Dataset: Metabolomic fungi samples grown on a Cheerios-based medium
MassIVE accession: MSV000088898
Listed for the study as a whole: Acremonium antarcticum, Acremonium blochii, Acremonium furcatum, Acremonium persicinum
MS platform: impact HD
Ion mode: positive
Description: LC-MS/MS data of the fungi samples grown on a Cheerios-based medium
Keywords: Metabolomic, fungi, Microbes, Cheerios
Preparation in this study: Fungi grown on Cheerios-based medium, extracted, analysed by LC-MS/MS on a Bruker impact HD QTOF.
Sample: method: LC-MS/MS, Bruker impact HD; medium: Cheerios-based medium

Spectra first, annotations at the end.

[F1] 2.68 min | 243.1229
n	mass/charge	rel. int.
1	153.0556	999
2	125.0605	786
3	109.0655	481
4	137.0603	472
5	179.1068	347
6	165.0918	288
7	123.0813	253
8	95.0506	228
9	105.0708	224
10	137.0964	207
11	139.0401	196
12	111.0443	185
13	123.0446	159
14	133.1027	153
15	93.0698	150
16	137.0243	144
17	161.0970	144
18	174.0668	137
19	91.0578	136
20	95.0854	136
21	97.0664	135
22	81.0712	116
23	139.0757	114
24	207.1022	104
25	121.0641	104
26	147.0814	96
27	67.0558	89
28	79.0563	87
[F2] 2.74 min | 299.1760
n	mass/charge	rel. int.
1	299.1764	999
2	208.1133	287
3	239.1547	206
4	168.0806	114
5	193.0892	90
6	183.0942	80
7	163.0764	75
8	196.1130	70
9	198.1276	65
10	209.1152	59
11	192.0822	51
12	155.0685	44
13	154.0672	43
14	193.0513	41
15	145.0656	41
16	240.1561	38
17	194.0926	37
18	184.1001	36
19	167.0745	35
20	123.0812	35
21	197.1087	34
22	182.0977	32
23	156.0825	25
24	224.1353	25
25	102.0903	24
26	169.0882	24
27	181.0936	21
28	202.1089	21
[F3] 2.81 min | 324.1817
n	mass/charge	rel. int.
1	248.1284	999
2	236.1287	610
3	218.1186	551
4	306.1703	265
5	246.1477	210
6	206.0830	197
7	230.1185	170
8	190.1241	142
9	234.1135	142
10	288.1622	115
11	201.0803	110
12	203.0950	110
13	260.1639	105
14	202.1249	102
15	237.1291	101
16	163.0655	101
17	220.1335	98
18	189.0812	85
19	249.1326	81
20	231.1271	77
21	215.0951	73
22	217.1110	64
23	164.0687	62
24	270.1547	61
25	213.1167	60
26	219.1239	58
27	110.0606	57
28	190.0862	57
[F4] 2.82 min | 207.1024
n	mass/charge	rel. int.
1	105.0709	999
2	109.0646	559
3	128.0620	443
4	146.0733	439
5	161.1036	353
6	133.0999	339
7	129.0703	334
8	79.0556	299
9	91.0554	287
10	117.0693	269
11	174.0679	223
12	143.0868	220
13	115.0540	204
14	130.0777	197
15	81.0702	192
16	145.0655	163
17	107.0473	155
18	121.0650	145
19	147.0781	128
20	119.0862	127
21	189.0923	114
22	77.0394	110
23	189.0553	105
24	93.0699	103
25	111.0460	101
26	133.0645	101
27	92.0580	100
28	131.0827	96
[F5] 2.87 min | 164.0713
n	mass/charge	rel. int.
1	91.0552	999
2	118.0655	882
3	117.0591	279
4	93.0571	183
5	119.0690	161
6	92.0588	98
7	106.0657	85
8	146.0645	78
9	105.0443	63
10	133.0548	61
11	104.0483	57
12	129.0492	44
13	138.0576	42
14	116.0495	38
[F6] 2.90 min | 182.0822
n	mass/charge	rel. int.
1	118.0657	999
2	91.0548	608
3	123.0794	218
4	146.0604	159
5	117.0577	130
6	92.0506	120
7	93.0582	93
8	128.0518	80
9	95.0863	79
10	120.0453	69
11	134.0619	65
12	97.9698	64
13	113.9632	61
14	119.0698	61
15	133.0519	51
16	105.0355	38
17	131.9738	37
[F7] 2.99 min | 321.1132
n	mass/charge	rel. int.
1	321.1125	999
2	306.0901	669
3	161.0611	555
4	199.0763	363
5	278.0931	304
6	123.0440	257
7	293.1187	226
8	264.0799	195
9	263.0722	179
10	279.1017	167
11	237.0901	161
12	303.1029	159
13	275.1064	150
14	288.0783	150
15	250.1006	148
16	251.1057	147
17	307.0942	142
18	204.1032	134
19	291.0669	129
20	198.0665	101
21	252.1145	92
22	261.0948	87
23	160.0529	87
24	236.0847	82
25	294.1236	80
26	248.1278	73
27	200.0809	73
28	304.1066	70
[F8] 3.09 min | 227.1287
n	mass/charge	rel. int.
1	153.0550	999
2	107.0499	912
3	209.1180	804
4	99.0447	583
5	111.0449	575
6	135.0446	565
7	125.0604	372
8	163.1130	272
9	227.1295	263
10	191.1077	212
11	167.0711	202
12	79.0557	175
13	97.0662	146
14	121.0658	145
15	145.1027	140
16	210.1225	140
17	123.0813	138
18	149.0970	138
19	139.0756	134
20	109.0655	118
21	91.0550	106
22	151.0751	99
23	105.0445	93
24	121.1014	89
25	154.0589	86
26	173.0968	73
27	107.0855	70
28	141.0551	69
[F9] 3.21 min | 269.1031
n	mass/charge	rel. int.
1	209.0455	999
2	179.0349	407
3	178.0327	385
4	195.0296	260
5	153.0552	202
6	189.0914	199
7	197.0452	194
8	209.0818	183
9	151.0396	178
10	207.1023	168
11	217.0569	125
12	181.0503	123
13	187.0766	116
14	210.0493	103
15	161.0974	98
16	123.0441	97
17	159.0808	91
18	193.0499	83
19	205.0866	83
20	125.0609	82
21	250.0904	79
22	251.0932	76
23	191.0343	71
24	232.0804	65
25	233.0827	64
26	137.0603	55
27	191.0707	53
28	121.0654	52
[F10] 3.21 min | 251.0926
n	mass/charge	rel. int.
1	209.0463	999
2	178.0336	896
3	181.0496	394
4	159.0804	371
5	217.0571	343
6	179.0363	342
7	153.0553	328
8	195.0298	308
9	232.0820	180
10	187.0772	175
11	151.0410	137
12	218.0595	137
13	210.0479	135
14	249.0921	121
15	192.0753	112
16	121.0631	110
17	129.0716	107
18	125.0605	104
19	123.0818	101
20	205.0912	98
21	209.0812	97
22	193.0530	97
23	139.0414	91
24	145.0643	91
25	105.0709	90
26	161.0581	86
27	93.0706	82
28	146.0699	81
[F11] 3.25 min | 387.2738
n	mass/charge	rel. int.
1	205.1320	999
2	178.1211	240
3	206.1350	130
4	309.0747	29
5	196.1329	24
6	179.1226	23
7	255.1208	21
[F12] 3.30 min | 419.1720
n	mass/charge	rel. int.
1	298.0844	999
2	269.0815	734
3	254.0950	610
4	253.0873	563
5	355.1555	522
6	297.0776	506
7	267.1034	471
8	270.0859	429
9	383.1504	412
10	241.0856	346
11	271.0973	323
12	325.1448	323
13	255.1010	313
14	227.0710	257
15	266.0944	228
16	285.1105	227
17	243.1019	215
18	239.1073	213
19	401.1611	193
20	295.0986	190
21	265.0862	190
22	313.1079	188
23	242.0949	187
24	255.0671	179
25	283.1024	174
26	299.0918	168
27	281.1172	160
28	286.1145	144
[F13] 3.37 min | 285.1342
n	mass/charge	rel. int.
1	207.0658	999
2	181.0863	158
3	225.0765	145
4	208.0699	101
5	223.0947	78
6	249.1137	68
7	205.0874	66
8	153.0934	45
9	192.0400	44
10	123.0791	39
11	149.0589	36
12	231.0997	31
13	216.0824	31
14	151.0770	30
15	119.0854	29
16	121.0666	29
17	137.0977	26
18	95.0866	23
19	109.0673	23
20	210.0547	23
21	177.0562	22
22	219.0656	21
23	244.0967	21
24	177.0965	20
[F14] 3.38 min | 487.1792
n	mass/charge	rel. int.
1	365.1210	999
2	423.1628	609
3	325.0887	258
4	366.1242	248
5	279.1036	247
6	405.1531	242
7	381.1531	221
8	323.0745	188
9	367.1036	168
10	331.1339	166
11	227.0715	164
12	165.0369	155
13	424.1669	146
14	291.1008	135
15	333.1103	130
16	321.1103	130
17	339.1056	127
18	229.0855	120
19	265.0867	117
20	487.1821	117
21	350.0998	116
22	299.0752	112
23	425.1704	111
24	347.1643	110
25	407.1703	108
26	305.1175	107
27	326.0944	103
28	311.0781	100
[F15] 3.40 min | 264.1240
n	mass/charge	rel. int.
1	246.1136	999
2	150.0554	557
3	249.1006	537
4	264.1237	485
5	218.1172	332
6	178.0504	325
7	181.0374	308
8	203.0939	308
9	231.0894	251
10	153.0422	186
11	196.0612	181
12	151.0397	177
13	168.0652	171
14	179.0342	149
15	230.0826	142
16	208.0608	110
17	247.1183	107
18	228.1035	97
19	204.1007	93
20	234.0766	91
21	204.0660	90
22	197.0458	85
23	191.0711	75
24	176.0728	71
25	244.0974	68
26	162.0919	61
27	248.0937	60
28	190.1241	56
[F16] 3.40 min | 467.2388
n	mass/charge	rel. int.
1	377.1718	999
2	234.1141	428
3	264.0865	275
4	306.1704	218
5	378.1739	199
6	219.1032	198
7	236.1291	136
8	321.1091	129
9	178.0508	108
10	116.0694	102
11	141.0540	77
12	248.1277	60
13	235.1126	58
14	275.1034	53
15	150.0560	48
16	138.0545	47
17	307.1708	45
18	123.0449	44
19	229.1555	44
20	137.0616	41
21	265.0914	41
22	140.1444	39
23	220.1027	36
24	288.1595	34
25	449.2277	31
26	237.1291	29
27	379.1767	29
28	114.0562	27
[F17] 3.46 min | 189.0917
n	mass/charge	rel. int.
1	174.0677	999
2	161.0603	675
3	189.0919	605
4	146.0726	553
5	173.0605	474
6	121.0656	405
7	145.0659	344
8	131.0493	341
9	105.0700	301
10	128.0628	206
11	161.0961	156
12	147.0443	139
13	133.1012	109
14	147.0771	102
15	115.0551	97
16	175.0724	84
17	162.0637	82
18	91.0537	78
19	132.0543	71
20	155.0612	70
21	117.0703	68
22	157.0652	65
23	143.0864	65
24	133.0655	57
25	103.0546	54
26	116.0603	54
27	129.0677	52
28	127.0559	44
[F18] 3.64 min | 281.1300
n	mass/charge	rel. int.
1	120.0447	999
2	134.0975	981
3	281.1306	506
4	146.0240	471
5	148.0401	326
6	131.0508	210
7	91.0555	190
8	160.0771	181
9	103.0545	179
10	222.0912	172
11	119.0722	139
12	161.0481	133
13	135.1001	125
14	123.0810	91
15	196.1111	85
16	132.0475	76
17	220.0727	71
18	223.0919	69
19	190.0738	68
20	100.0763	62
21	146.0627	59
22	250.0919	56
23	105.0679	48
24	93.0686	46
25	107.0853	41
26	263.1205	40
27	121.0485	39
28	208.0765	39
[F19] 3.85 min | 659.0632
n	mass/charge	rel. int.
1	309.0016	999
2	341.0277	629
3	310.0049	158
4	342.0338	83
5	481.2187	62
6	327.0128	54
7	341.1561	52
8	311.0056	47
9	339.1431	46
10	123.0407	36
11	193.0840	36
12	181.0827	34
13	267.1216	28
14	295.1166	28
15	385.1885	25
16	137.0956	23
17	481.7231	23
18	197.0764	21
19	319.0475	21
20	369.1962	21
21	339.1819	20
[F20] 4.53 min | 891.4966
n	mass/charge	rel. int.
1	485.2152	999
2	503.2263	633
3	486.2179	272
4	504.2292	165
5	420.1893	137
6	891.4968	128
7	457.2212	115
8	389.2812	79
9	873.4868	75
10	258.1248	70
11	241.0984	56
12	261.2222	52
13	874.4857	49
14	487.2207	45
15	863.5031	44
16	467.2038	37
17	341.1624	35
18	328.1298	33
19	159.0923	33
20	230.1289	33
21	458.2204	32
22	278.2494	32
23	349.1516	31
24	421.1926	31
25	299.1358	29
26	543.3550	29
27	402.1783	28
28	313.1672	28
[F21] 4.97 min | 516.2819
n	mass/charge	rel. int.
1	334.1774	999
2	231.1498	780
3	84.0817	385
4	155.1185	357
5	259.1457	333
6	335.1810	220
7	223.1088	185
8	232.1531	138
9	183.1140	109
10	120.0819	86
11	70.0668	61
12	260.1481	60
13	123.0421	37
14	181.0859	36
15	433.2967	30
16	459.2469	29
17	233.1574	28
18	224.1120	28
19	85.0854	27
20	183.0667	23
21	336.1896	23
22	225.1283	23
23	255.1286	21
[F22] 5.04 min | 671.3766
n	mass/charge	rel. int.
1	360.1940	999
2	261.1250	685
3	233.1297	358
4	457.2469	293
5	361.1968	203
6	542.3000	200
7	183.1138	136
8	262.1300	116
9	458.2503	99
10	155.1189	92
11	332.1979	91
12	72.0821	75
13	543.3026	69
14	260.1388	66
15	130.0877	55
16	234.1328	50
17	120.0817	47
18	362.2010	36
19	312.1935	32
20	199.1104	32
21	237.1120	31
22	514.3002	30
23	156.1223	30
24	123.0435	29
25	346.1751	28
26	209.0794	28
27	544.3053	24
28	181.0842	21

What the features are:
F1 (243.1229): Ion C12H19O5+, likely [M+H]+ of C12H18O5; structure open.
Fragment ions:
- m/z 81.0712 C6H9+
- m/z 93.0698 C7H9+
- m/z 95.0506 C6H7O+
- m/z 95.0854 C7H11+
- m/z 105.0708 C8H9+
- m/z 109.0655 C7H9O+
- m/z 111.0443 C6H7O2+
- m/z 123.0813 C8H11O+
- m/z 125.0605 C7H9O2+
- m/z 133.1027 C10H13+
- m/z 137.0603 C8H9O2+
- m/z 137.0964 C9H13O+
- m/z 139.0401 C7H7O3+
- m/z 139.0757 C8H11O2+
- m/z 147.0814 C10H11O+ loss of C2H8O4
- m/z 153.0556 C8H9O3+ loss of C4H10O2
- m/z 161.0970 C11H13O+ loss of CH6O4
- m/z 165.0918 C10H13O2+ loss of C2H6O3
- m/z 179.1068 C11H15O2+ loss of CH2O2 + H2O
- m/z 207.1022 C12H15O3+ loss of 2 H2O
F2 (299.1760): Ion formula C18H23N2O2+; adduct and structure open. Class: Ergoline and derivatives.
Fragment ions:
- m/z 123.0812 C8H11O+
- m/z 145.0656 C10H9O+
- m/z 156.0825 C11H10N+
- m/z 163.0764 C10H11O2+
- m/z 167.0745 C12H9N+•
- m/z 182.0977 C13H12N+
- m/z 193.0892 C14H11N+•
- m/z 196.1130 C14H14N+
- m/z 197.1087 C13H13N2+
- m/z 208.1133 C15H14N+ loss of C3H9NO2
- m/z 239.1547 C16H19N2+ loss of C2H4O2
- m/z 299.1764 precursor
F3 (324.1817): Ion C17H26NO5+, likely [M+H]+ of C17H25NO5; structure open. (p = 0.82).
Possible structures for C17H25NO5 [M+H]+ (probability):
- 5-hydroxy-9-methylstreptimidone, CC=CC(C)=CC(C)(O)C(=O)CC(O)CC1CC(=O)N=C(O)C1: 0.09
- CC(=CC(C)C(=O)CC(O)CC1CC(=O)N=C(O)C1)C1OC1C: 0.04
- CNC(=O)C1=C(C)C2CCC(C)C3CCC4(C)OOC23C(O1)O4: 0.04
- other: 0.83
Fragment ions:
- m/z 110.0606 C6H8NO+
- m/z 190.1241 C12H16NO+
- m/z 203.0950 C12H13NO2+•
- m/z 206.0830 C11H12NO3+
- m/z 218.1186 C13H16NO2+
- m/z 220.1335 C13H18NO2+
- m/z 230.1185 C14H16NO2+ loss of C3H10O3
- m/z 234.1135 C13H16NO3+ loss of C4H10O2
- m/z 236.1287 C13H18NO3+ loss of C4H8O2
- m/z 248.1284 C14H18NO3+ loss of C3H8O2
- m/z 288.1622 C17H22NO3+ loss of 2 H2O
- m/z 306.1703 C17H24NO4+ loss of H2O
F4 (207.1024): Ion C12H15O3+, likely [M+H]+ of C12H14O3; structure open.
Fragment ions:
- m/z 77.0394 C6H5+
- m/z 79.0556 C6H7+
- m/z 81.0702 C6H9+
- m/z 91.0554 C7H7+
- m/z 93.0699 C7H9+
- m/z 105.0709 C8H9+
- m/z 109.0646 C7H9O+ loss of C5H6O2
- m/z 115.0540 C9H7+ loss of C3H8O3
- m/z 119.0862 C9H11+ loss of C3H4O3
- m/z 121.0650 C8H9O+ loss of C4H6O2
- m/z 128.0620 C10H8+•
- m/z 129.0703 C10H9+ loss of C2H6O3
- m/z 130.0777 C10H10+•
- m/z 133.0645 C9H9O+ loss of C3H6O2
- m/z 143.0868 C11H11+ loss of CH2O2 + H2O
- m/z 145.0655 C10H9O+ loss of C2H6O2
- m/z 146.0733 C10H10O+•
- m/z 174.0679 C11H10O2+•
- m/z 189.0923 C12H13O2+ loss of H2O
F5 (164.0713): Ion formula C9H10NO2+; adduct and structure open. This ion alone may not settle the call.
Fragment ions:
- m/z 91.0552 C7H7+ loss of C2H3NO2
- m/z 106.0657 C7H8N+ loss of C2H2O2
- m/z 118.0655 C8H8N+ loss of CH2O2
F6 (182.0822): Ion C9H12NO3+, likely [M+H]+ of C9H11NO3; structure open. (p = 0.97).
Possible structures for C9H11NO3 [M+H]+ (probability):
- O=C(O)c1ccccc1NCCO: 0.23
- other: 0.77
Fragment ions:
- m/z 91.0548 C7H7+ loss of C2H5NO3
- m/z 92.0506 C6H6N+ loss of C3H6O3
- m/z 95.0863 C7H11+ loss of C2HNO3
- m/z 117.0577 C8H7N+•
- m/z 118.0657 C8H8N+ loss of CH2O2 + H2O
- m/z 120.0453 C7H6NO+ loss of C2H6O2
- m/z 146.0604 C9H8NO+ loss of 2 H2O
F7 (321.1132): Ion formula C20H17O4+; adduct and structure open. (p = 1.00).
Fragment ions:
- m/z 160.0529 C10H8O2+•
- m/z 161.0611 C10H9O2+
- m/z 199.0763 C13H11O2+
- m/z 236.0847 C16H12O2+•
- m/z 250.1006 C17H14O2+•
- m/z 252.1145 C17H16O2+•
- m/z 263.0722 C17H11O3+ loss of C3H6O
- m/z 264.0799 C17H12O3+•
- m/z 279.1017 C18H15O3+ loss of C2H2O
- m/z 288.0783 C19H12O3+•
- m/z 291.0669 C18H11O4+ loss of C2H6
- m/z 293.1187 C19H17O3+ loss of CO
- m/z 303.1029 C20H15O3+ loss of H2O
- m/z 306.0901 C19H14O4+•
- m/z 321.1125 precursor
F8 (227.1287): Ion C12H19O4+, likely [M+H]+ of C12H18O4; structure open.
Fragment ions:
- m/z 91.0550 C7H7+
- m/z 97.0662 C6H9O+
- m/z 99.0447 C5H7O2+
- m/z 107.0499 C7H7O+
- m/z 107.0855 C8H11+
- m/z 109.0655 C7H9O+
- m/z 111.0449 C6H7O2+
- m/z 121.0658 C8H9O+
- m/z 121.1014 C9H13+
- m/z 123.0813 C8H11O+
- m/z 125.0604 C7H9O2+
- m/z 139.0756 C8H11O2+ loss of C4H8O2
- m/z 141.0551 C7H9O3+ loss of C5H10O
- m/z 145.1027 C11H13+ loss of CH6O4
- m/z 149.0970 C10H13O+ loss of C2H6O3
- m/z 153.0550 C8H9O3+ loss of C4H10O
- m/z 163.1130 C11H15O+ loss of CH2O2 + H2O
- m/z 167.0711 C9H11O3+ loss of C3H8O
- m/z 173.0968 C12H13O+ loss of 3 H2O
- m/z 191.1077 C12H15O2+ loss of 2 H2O
- m/z 209.1180 C12H17O3+ loss of H2O
- m/z 227.1295 precursor
F9 (269.1031): Ion C13H17O6+, likely [M+H]+ of C13H16O6; structure open. (p = 0.96).
Fragment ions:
- m/z 121.0654 C8H9O+
- m/z 125.0609 C7H9O2+
- m/z 137.0603 C8H9O2+
- m/z 151.0396 C8H7O3+
- m/z 153.0552 C8H9O3+
- m/z 159.0808 C11H11O+
- m/z 161.0974 C11H13O+
- m/z 179.0349 C9H7O4+ loss of C4H10O2
- m/z 181.0503 C9H9O4+ loss of C4H8O2
- m/z 187.0766 C12H11O2+ loss of CH6O4
- m/z 189.0914 C12H13O2+ loss of CH4O4
- m/z 191.0343 C10H7O4+ loss of C3H10O2
- m/z 191.0707 C11H11O3+ loss of C2H6O3
- m/z 193.0499 C10H9O4+ loss of C3H8O2
- m/z 195.0296 C9H7O5+ loss of C4H10O
- m/z 197.0452 C9H9O5+ loss of C4H8O
- m/z 205.0866 C12H13O3+ loss of CH2O2 + H2O
- m/z 207.1023 C12H15O3+ loss of CH2O3
- m/z 209.0455 C10H9O5+ loss of C3H8O
- m/z 209.0818 C11H13O4+ loss of C2H4O2
- m/z 233.0827 C13H13O4+ loss of 2 H2O
- m/z 251.0932 C13H15O5+ loss of H2O
F10 (251.0926): Ion formula C13H15O5+; adduct and structure open. (p = 0.95).
Fragment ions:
- m/z 93.0706 C7H9+
- m/z 105.0709 C8H9+
- m/z 123.0818 C8H11O+
- m/z 125.0605 C7H9O2+
- m/z 153.0553 C8H9O3+ loss of C5H6O2
- m/z 159.0804 C11H11O+ loss of C2H4O4
- m/z 181.0496 C9H9O4+ loss of C4H6O
- m/z 187.0772 C12H11O2+ loss of CH2O2 + H2O
- m/z 195.0298 C9H7O5+ loss of C4H8
- m/z 209.0463 C10H9O5+ loss of C3H6
- m/z 209.0812 C11H13O4+ loss of C2H2O
F11 (387.2738): Ion formula C20H36N4NaO2+; adduct and structure open.
Fragment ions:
- m/z 178.1211 C9H17NNaO+
- m/z 205.1320 C10H18N2NaO+
F12 (419.1720): Ion C22H27O8+, likely [M+H]+ of C22H26O8; structure open.
Fragment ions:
- m/z 227.0710 C14H11O3+
- m/z 239.1073 C16H15O2+
- m/z 242.0949 C15H14O3+•
- m/z 243.1019 C15H15O3+
- m/z 253.0873 C16H13O3+
- m/z 254.0950 C16H14O3+•
- m/z 255.0671 C15H11O4+
- m/z 266.0944 C17H14O3+•
- m/z 267.1034 C17H15O3+
- m/z 269.0815 C16H13O4+
- m/z 271.0973 C16H15O4+
- m/z 281.1172 C18H17O3+
- m/z 298.0844 C17H14O5+•
- m/z 299.0918 C17H15O5+
- m/z 313.1079 C18H17O5+
- m/z 325.1448 C20H21O4+ loss of C2H6O4
- m/z 355.1555 C21H23O5+ loss of CH2O2 + H2O
- m/z 383.1504 C22H23O6+ loss of 2 H2O
- m/z 401.1611 C22H25O7+ loss of H2O
F13 (285.1342): Ion C14H21O6+, likely [M+H]+ of C14H20O6; structure open.
Possible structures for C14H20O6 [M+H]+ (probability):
- COc1cc(OC)c(C(=O)CC(C)O)c(O)c1CCO (in silico): 0.13
- other: 0.87
Fragment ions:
- m/z 181.0863 C10H13O3+
- m/z 205.0874 C12H13O3+ loss of C2H8O3
- m/z 207.0658 C11H11O4+ loss of C3H10O2
- m/z 225.0765 C11H13O5+ loss of C3H8O
- m/z 249.1137 C14H17O4+ loss of 2 H2O
F14 (487.1792): Unassigned.
F15 (264.1240): Ion C14H18NO4+, likely [M+H]+ of C14H17NO4; structure open. (p = 0.91).
Fragment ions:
- m/z 150.0554 C8H8NO2+
- m/z 151.0397 C8H7O3+
- m/z 153.0422 C7H7NO3+•
- m/z 162.0919 C10H12NO+
- m/z 178.0504 C9H8NO3+ loss of C5H10O
- m/z 179.0342 C9H7O4+ loss of C5H11N
- m/z 181.0374 C8H7NO4+•
- m/z 190.1241 C12H16NO+ loss of C2H2O3
- m/z 191.0711 C11H11O3+ loss of C3H7NO
- m/z 196.0612 C9H10NO4+ loss of C5H8
- m/z 204.0660 C11H10NO3+ loss of C3H8O
- m/z 208.0608 C10H10NO4+ loss of C4H8
- m/z 228.1035 C14H14NO2+ loss of 2 H2O
- m/z 230.0826 C13H12NO3+ loss of CH6O
- m/z 231.0894 C13H13NO3+•
- m/z 234.0766 C12H12NO4+ loss of C2H6
- m/z 246.1136 C14H16NO3+ loss of H2O
- m/z 248.0937 C13H14NO4+ loss of CH4
- m/z 249.1006 C13H15NO4+•
- m/z 264.1237 precursor
F16 (467.2388): Unknown.
F17 (189.0917): Ion formula C12H13O2+; adduct and structure open. (p = 0.99).
Fragment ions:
- m/z 91.0537 C7H7+ loss of C5H6O2
- m/z 103.0546 C8H7+ loss of C4H6O2
- m/z 105.0700 C8H9+ loss of C4H4O2
- m/z 115.0551 C9H7+ loss of C3H6O2
- m/z 117.0703 C9H9+ loss of C3H4O2
- m/z 121.0656 C8H9O+ loss of C4H4O
- m/z 128.0628 C10H8+•
- m/z 131.0493 C9H7O+ loss of C3H6O
- m/z 133.0655 C9H9O+ loss of C3H4O
- m/z 133.1012 C10H13+ loss of C2O2
- m/z 143.0864 C11H11+ loss of CH2O2
- m/z 145.0659 C10H9O+ loss of C2H4O
- m/z 146.0726 C10H10O+•
- m/z 147.0443 C9H7O2+ loss of C3H6
- m/z 157.0652 C11H9O+ loss of CH4O
- m/z 161.0603 C10H9O2+ loss of C2H4
- m/z 161.0961 C11H13O+ loss of CO
- m/z 173.0605 C11H9O2+ loss of CH4
- m/z 174.0677 C11H10O2+•
- m/z 189.0919 precursor
F18 (281.1300): Neutral formula C17H16N2O2 ([M+H]+); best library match cyclopeptine, SMILES CN1C(=O)c2ccccc2N=C(O)C1Cc1ccccc1. Compound class: Organoheterocyclic compounds > Benzodiazepines.
Fragment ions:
- m/z 91.0555 C7H7+ benzyl/tropylium
- m/z 103.0545 C8H7+
- m/z 120.0447 C7H6NO+
- m/z 131.0508 C9H7O+
- m/z 134.0975 C9H12N+
- m/z 148.0401 C8H6NO2+
- m/z 160.0771 C10H10NO+
- m/z 161.0481 C9H7NO2+•
- m/z 281.1306 precursor
F19 (659.0632): Ion formula C30H20NaO16+; adduct and structure open. (p = 0.95).
Fragment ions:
- m/z 327.0128 C14H8NaO8+
- m/z 341.0277 C15H10NaO8+
F20 (891.4966): Ion C46H67N8O10+, likely [M+H]+ of C46H66N8O10; structure open. Class: Peptidomimetics.
Possible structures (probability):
- CCCCCC=CC=CC(O)CCCCCCCC(=O)NC(CCC(N)=O)C(=O)NC1C(=O)NCCC(=O)NC(Cc2c[nH]c3ccccc23)C(=O)NC(CO)C(=O)NCC(=O)OC1C as [M+H-H2O]+: 0.19
- CCC=CCC=CCC=CCCCCCCCC(=O)NC(CCC(N)=O)C(=O)NC1C(=O)NCCC(=O)NC(Cc2c[nH]c3ccccc23)C(=O)NC(CO)C(=O)NCC(=O)OC1C as [M+H]+ (in silico): 0.06
- other: 0.75
Fragment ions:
- m/z 241.0984 C14H13N2O2+
- m/z 258.1248 C14H16N3O2+
- m/z 261.2222 C18H29O+
- m/z 389.2812 C23H37N2O3+
- m/z 503.2263 C23H31N6O7+
- m/z 863.5031 C45H67N8O9+ loss of CO
- m/z 891.4968 precursor
F21 (516.2819): Ion C26H38N5O6+, likely [M+H]+ of C26H37N5O6; structure open.
Fragment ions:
- m/z 84.0817 C5H10N+
- m/z 120.0819 C8H10N+
- m/z 155.1185 C8H15N2O+
- m/z 183.1140 C9H15N2O2+
- m/z 223.1088 C11H15N2O3+
- m/z 231.1498 C14H19N2O+
- m/z 259.1457 C15H19N2O2+
- m/z 334.1774 C17H24N3O4+
F22 (671.3766): Ion C34H51N6O8+, likely [M+H]+ of C34H50N6O8; structure open. Class: Carboxylic acids and derivatives.
Fragment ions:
- m/z 72.0821 C4H10N+
- m/z 120.0817 C8H10N+
- m/z 130.0877 C6H12NO2+
- m/z 155.1189 C8H15N2O+
- m/z 183.1138 C9H15N2O2+
- m/z 233.1297 C13H17N2O2+
- m/z 261.1250 C14H17N2O3+
- m/z 332.1979 C18H26N3O3+
- m/z 360.1940 C19H26N3O4+
- m/z 457.2469 C24H33N4O5+
- m/z 542.3000 C28H40N5O6+
